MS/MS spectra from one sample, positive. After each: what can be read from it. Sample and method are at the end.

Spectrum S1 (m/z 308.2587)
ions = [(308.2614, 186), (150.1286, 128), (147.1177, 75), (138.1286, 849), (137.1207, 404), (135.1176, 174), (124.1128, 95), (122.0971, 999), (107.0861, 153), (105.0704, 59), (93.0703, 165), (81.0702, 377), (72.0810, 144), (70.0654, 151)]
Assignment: The ion is C19H34NO2+. Observed at 303 s.

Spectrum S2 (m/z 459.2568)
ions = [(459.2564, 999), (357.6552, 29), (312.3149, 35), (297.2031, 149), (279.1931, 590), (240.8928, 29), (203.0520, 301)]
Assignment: Ion C21H40NaO9+, likely [M+Na]+ of C21H40O9; structure open. Likely class: Fatty Acyls. Observed at 293 s.

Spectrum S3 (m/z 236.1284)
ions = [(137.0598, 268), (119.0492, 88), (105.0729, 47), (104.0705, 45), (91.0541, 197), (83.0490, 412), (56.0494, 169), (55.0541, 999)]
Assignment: Ion C13H18NO3+, likely [M+H]+ of C13H17NO3; structure open. Likely class: Phenols. Observed at 313 s.
Structure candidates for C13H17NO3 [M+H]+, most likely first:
- 0.16 CC=C(C)C(=O)NCCc1ccc(O)c(O)c1 (in silico)
- 0.10 N-[2-(3,4-dihydroxyphenyl)ethyl]cyclobutanecarboxamide, O=C(NCCc1ccc(O)c(O)c1)C1CCC1
- 0.03 CC1(C(=O)NCCc2ccc(O)c(O)c2)CC1 (in silico)
- 0.71 other

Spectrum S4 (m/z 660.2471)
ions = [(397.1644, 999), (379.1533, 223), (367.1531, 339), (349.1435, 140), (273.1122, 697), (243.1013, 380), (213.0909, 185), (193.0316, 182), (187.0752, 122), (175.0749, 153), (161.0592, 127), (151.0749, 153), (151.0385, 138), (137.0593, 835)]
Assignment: Unknown. Observed at 302 s.

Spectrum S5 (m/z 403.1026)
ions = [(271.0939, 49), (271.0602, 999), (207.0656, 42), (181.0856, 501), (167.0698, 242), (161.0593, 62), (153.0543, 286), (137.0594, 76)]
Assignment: Ion C20H19O9+, likely [M+H]+ of C20H18O9; structure open. Observed at 331 s.
Structure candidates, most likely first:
- 0.43 Frangulin B, Cc1cc(O)c2c(c1)C(=O)c1cc(OC3OCC(O)(CO)C3O)cc(O)c1C2=O as [M+H]+
- 0.04 Taccalin, Oc1ccc(-c2[o+]c3cc(O)cc(O)c3cc2OC2OCC(O)C(O)C2O)cc1 as [M]+
- 0.04 OCC1OC(Oc2cc3c(O)cc(O)cc3[o+]c2-c2ccc(O)cc2)C(O)C1O as [M]+
- 0.49 other

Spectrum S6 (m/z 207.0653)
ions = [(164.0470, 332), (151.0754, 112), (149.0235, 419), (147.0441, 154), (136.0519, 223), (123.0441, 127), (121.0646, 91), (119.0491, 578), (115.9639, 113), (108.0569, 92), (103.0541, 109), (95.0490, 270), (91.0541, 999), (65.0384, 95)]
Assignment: The ion is C11H11O4+. Observed at 300 s.

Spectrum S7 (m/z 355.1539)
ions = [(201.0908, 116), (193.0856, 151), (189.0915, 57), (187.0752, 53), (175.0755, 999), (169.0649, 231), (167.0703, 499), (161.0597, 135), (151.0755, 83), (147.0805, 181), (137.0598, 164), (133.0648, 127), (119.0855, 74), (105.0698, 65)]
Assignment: The ion is C21H23O5+. Observed at 314 s.

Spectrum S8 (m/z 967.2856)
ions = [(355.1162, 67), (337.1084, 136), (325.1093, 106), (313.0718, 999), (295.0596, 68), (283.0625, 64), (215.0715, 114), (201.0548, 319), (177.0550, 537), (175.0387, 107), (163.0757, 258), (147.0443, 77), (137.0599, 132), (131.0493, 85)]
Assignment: No confident match or formula. Observed at 335 s.

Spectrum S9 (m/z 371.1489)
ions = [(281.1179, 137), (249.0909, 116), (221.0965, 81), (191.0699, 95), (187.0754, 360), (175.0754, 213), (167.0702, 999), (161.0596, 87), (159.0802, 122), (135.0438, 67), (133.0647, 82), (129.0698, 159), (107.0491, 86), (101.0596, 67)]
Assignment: Tentative composition C21H23O6+. Observed at 313 s.

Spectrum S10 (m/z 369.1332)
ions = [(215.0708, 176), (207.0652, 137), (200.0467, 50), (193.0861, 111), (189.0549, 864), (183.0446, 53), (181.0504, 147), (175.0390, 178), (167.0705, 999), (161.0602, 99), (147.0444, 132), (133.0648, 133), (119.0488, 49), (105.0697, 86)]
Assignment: Tentative composition C21H21O6+. Observed at 322 s.

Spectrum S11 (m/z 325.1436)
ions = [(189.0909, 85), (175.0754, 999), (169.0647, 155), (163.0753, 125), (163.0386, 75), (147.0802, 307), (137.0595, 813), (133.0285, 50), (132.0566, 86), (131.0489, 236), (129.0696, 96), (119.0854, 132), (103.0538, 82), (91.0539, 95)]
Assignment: The ion is C20H21O4+. Observed at 317 s.

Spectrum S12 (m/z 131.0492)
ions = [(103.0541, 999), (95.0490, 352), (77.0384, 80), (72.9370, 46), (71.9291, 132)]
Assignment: The ion is C9H7O+. Observed at 300 s.

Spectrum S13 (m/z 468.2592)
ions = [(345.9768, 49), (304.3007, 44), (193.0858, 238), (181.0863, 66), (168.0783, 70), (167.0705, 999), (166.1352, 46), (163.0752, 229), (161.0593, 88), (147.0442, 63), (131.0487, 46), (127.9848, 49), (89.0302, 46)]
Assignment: Ion C24H38NO8+, likely [M+NH4]+ of C24H34O8; structure open. Observed at 320 s.
Structure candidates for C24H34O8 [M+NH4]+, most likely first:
- 0.09 COCC(Cc1cc(OC)c(O)c(OC)c1)C(COC)Cc1cc(OC)c(O)c(OC)c1 (in silico)
- 0.06 COc1cc(CC(CCO)C(O)CC(O)CCc2cc(OC)c(O)c(OC)c2)ccc1O
- 0.85 other

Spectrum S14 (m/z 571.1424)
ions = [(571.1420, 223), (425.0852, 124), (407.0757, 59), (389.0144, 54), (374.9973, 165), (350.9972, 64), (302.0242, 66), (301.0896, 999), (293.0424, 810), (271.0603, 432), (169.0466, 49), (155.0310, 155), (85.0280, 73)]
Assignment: Ion C26H28NaO13+, likely [M+Na]+ of C26H28O13; structure open. Observed at 330 s.

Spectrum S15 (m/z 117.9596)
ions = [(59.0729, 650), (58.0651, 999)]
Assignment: Not annotated. Observed at 288 s.

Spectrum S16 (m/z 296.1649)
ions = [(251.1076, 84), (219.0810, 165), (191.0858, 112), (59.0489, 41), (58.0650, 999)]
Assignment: Ion C19H22NO2+, likely [M]+ of C19H22NO2; structure open. Observed at 295 s.
Structure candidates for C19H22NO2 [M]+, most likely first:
- 0.14 COc1ccc2c(c1O)-c1cccc3c1C(C2)[N+](C)(C)CC3
- 0.12 COc1cc2c3c(c1O)-c1ccccc1CC3[N+](C)(C)CC2 (in silico)
- 0.08 Annonamine, COc1c(O)cc2c3c1-c1ccccc1CC3[N+](C)(C)CC2
- 0.66 other

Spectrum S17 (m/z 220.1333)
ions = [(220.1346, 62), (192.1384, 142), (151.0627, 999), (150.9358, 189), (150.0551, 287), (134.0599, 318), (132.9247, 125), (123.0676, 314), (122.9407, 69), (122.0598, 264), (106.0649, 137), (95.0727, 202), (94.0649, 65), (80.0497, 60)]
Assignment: Ion C13H18NO2+, likely [M+H]+ of C13H17NO2; structure open. Observed at 320 s.

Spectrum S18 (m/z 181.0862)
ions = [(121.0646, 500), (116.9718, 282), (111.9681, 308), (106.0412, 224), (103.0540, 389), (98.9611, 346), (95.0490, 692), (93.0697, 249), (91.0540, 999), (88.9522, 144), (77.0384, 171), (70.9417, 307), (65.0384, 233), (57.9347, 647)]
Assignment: The ion is C10H13O3+. Observed at 322 s.

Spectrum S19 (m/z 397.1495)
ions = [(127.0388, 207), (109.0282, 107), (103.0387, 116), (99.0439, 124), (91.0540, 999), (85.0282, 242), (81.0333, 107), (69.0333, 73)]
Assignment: The ion is C19H25O9+. Observed at 297 s.
Structure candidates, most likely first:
- 0.30 CC(O)(CC(=O)O)CC(=O)OCC1OC(OCc2ccccc2)C(O)C(O)C1O as [M+H-H2O]+
- 0.12 CC(=O)OCC1OC(OCc2ccccc2)C(O)C(OC(C)=O)C1OC(C)=O as [M+H]+
- 0.58 other

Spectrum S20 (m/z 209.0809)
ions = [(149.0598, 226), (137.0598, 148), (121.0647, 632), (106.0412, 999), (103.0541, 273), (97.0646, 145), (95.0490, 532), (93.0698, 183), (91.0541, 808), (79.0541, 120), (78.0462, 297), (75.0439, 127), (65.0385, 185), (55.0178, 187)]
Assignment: The ion is C11H13O4+. Observed at 299 s.

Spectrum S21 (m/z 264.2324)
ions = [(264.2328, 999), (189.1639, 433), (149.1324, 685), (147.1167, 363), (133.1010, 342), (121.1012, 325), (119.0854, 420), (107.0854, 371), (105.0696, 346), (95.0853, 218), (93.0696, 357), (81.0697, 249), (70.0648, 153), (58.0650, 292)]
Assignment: Ion C17H30NO+, likely [M+H]+ of C17H29NO; structure open. Observed at 337 s.

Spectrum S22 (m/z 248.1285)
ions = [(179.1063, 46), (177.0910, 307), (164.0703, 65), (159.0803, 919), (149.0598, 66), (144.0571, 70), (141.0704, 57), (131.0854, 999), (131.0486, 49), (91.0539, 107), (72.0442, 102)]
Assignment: The ion is C14H18NO3+. Observed at 290 s.

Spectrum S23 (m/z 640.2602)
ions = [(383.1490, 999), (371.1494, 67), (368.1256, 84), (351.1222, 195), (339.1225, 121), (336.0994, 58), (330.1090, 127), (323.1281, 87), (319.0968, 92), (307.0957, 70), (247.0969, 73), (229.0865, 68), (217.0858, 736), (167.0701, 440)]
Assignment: Ion C30H42NO14+, likely [M+NH4]+ of C30H38O14; structure open. Observed at 315 s.
Structure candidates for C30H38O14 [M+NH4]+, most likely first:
- 0.12 COc1cc(C2OCC3C(c4cc(OC)c(OC5OC(COC(C)=O)C(O)C(O)C5O)c(OC)c4)OCC23)cc(OC)c1O
- 0.88 other

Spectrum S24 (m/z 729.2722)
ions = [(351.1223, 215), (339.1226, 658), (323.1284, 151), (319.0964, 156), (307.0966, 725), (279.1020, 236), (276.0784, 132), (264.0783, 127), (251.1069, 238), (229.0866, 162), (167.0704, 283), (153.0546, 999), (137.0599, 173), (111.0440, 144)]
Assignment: The ion is C37H45O15+. Observed at 332 s.

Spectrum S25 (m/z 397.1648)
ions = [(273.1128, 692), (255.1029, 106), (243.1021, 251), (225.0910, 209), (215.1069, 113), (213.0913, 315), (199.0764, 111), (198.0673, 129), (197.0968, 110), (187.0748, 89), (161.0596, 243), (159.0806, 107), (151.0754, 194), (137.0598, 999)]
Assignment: The ion is C23H25O6+. Observed at 308 s.

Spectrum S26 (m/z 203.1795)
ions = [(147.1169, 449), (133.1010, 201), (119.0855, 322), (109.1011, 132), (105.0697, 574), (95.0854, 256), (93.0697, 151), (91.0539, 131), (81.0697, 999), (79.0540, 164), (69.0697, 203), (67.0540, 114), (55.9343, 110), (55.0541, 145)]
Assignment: The ion is C15H23+. Observed at 318 s.

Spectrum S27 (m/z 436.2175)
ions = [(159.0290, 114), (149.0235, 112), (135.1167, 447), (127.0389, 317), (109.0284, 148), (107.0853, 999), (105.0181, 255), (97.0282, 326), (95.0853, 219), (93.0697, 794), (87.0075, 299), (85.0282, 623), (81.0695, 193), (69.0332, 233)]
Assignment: Ion C19H34NO10+, likely [M+NH4]+ of C19H30O10; structure open. Observed at 298 s.
Structure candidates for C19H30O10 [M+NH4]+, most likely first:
- 0.11 CC(C)C1=CC(OC2OC(COC(=O)CC(=O)O)C(O)C(O)C2O)C(C)(O)CC1
- 0.04 CC(C)C1=C(OC2OC(COC(=O)CC(=O)O)C(O)C(O)C2O)CC(C)(O)CC1
- 0.85 other

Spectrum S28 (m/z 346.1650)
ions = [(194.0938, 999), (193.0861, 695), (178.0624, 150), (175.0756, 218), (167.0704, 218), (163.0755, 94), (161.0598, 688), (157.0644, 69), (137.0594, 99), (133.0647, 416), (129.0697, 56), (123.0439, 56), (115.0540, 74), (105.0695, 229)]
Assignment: The ion is C19H24NO5+. Observed at 337 s.

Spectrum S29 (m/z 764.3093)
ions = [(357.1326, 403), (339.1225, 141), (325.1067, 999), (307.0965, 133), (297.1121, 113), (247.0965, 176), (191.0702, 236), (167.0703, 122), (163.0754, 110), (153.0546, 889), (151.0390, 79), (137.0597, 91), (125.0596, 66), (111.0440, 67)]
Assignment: Ion C37H50NO16+, likely [M+NH4]+ of C37H46O16; structure open. Observed at 332 s.

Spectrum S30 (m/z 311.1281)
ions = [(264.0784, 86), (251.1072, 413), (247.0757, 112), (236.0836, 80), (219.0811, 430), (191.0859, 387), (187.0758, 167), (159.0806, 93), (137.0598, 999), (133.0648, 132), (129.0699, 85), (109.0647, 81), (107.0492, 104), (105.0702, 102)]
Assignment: The ion is C19H19O4+. Observed at 309 s.

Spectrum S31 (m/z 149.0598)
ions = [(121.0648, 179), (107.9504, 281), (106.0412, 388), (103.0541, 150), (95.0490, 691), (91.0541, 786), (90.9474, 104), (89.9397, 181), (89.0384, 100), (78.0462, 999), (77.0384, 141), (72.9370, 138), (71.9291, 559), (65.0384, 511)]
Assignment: The ion is C9H9O2+. Observed at 329 s.

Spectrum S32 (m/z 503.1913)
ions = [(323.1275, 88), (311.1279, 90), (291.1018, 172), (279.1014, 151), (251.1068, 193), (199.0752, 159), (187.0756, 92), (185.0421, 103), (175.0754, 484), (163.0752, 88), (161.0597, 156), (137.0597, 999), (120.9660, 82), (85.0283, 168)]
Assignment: The ion is C26H31O10+. Observed at 317 s.

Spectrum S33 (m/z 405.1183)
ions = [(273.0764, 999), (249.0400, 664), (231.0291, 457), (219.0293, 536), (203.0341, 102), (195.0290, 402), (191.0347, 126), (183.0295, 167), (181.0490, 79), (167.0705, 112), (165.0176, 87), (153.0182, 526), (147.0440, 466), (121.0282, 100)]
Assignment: Ion C20H21O9+, likely [M+H]+ of C20H20O9; structure open. Likely class: Flavonoids. Observed at 335 s.

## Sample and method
Species: Piper
MS platform: Orbitrap ID-X
Preparation in this study: Leaf tissue extracted with ethanol/water (75:25); LC-HRMS on Orbitrap ID-X, dd-MS2 acquisition, 1 uL injection.
This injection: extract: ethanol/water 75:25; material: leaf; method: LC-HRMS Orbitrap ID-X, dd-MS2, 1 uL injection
Dataset: Piper Plants LC-HRMS Screening
Repository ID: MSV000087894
